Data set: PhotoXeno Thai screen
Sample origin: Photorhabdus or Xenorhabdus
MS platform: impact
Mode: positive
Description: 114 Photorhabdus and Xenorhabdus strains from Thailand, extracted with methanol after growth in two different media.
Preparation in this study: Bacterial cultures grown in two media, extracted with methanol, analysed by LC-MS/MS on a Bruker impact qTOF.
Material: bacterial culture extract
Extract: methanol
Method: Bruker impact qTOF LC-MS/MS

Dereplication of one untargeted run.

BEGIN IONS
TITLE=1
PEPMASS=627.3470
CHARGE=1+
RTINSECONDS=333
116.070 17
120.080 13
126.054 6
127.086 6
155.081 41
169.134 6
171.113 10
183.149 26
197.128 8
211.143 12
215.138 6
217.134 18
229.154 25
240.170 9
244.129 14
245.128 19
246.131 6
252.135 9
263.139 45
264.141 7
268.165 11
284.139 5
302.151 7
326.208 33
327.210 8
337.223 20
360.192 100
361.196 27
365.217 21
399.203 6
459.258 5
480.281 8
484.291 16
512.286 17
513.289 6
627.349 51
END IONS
Ion C32H47N6O7+, likely [M+H]+ of C32H46N6O7; structure open.
Peak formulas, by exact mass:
  116.070: C5H10NO2+
  126.054: C6H8NO2+
  127.086: C6H11N2O+
  155.081: C7H11N2O2+
  169.134: C9H17N2O+
  171.113: C8H15N2O2+
  183.149: C10H19N2O+
  197.128: C10H17N2O2+
  211.143: C11H19N2O2+
  215.138: C10H19N2O3+
  217.134: C13H17N2O+
  229.154: C11H21N2O3+
  240.170: C12H22N3O2+
  399.203: C21H27N4O4+
  512.286: C27H38N5O5+
  627.349: precursor

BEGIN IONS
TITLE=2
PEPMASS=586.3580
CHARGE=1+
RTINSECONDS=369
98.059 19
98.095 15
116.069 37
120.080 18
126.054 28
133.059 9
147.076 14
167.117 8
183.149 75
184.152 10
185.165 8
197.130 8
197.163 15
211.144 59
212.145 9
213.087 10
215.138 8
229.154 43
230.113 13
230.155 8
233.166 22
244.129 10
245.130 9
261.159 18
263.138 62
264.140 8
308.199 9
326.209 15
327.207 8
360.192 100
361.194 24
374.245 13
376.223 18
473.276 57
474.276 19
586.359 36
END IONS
Ion C31H48N5O6+, likely [M+H]+ of C31H47N5O6; structure open. Class: Polypeptides.
Peak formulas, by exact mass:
  98.059: C5H8NO+
  98.095: C6H12N+
  116.069: C5H10NO2+
  126.054: C6H8NO2+
  147.076: C5H11N2O3+
  167.117: C9H15N2O+
  183.149: C10H19N2O+
  185.165: C10H21N2O+
  197.130: C15H17+
  197.163: C11H21N2O+
  211.144: C11H19N2O2+
  215.138: C10H19N2O3+
  230.113: C9H16N3O4+
  233.166: C14H21N2O+
  245.130: C19H17+
  261.159: C15H21N2O2+
  308.199: C21H26NO+
  327.207: C20H27N2O2+
  360.192: C19H26N3O4+
  586.359: precursor

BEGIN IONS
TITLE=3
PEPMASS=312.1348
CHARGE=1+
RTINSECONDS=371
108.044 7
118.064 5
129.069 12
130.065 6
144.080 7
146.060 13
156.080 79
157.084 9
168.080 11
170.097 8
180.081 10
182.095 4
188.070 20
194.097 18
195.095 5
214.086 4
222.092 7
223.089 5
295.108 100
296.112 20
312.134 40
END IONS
The ion is C17H18N3O3+.
Peak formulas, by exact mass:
  108.044: C6H6NO+
  118.064: C8H8N+
  129.069: C10H9+
  130.065: C9H8N+
  144.080: C10H10N+
  146.060: C9H8NO+
  156.080: C11H10N+
  168.080: C12H10N+
  170.097: C12H12N+
  180.081: C13H10N+
  182.095: C13H12N+
  188.070: C11H10NO2+
  194.097: C14H12N+
  214.086: C13H12NO2+
  222.092: C15H12NO+
  295.108: C17H15N2O3+
  312.134: precursor

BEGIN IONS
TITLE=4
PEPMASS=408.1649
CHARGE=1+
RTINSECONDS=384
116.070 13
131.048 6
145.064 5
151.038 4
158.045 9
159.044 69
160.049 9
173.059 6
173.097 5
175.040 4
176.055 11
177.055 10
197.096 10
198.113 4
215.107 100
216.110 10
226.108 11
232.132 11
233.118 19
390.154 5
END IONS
Ion C20H26NO8+, likely [M+H]+ of C20H25NO8; structure open.
Structure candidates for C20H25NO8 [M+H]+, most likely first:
  CC(C)CC(NC(=O)C(O)C1OC(=O)CC1O)C1Cc2cccc(O)c2C(=O)O1 (in silico) (0.17)
  not listed (0.83)
Peak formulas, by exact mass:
  116.070: C5H10NO2+
  131.048: C9H7O+
  145.064: C10H9O+
  151.038: C8H7O3+
  158.045: C6H8NO4+
  159.044: C10H7O2+
  173.059: C11H9O2+
  176.055: C6H10NO5+
  177.055: C10H9O3+
  197.096: C14H13O+
  198.113: C10H16NO3+
  215.107: C14H15O2+
  226.108: C11H16NO4+
  232.132: C14H18NO2+
  233.118: C14H17O3+
  390.154: C20H24NO7+

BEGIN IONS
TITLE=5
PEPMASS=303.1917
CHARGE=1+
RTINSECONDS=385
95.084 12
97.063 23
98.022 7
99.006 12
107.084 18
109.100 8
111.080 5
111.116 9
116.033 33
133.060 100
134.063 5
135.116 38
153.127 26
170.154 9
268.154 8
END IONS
Ion C14H27N2O5+, likely [M+H]+ of C14H26N2O5; structure open. Class: Carboxylic acids and derivatives.
Peak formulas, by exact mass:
  95.084: C7H11+
  97.063: C6H9O+
  98.022: C4H4NO2+
  99.006: C4H3O3+
  107.084: C8H11+
  109.100: C8H13+
  111.080: C7H11O+
  111.116: C8H15+
  116.033: C4H6NO3+
  133.060: C4H9N2O3+
  135.116: C10H15+
  153.127: C10H17O+
  170.154: C10H20NO+
  268.154: C14H22NO4+

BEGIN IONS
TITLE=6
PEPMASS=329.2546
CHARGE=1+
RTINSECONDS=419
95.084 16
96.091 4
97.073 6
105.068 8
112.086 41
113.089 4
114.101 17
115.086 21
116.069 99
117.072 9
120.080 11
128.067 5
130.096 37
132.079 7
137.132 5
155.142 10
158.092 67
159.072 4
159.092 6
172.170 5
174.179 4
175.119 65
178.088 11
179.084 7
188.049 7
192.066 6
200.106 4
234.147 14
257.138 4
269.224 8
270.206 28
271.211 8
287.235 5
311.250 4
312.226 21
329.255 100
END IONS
Level 3: C16H32N4O3 | [M+H]+ | C10:0 N-Acyl Arginine or isomer | CCCCCCCCCC(=O)NC(CCCN=C(N)N)C(=O)O.
Peak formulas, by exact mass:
  95.084: C7H11+
  112.086: C5H10N3+
  114.101: C5H12N3+
  115.086: C5H11N2O+
  116.069: C5H10NO2+
  130.096: C5H12N3O+
  137.132: C10H17+
  155.142: C10H19O+
  158.092: C6H12N3O2+
  159.092: C10H11N2+
  172.170: C10H22NO+
  175.119: C6H15N4O2+
  269.224: C15H29N2O2+
  270.206: C15H28NO3+
  312.226: C16H30N3O3+
  329.255: precursor

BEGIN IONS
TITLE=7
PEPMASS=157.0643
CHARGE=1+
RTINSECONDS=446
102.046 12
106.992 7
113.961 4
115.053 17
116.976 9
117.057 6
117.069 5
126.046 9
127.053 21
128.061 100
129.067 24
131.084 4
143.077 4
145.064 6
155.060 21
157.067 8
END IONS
The ion is C11H9O+.
Peak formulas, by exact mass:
  115.053: C9H7+
  127.053: C10H7+

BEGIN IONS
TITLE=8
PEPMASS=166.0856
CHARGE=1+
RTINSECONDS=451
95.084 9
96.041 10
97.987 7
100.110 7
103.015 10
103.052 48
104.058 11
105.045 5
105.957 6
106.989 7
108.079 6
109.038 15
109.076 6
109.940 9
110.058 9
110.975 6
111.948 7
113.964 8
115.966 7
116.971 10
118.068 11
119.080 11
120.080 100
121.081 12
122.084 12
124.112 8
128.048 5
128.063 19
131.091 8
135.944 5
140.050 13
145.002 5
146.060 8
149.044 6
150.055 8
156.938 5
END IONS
Ion C9H12NO2+, likely [M+H]+ of C9H11NO2; structure open.
Structure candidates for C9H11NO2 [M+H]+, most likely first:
  Phenylalanine, NC(Cc1ccccc1)C(=O)O (0.26)
  not listed (0.74)
Peak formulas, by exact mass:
  95.084: C7H11+
  103.052: C8H7+
  108.079: C7H10N+
  110.058: C6H8NO+
  150.055: C8H8NO2+
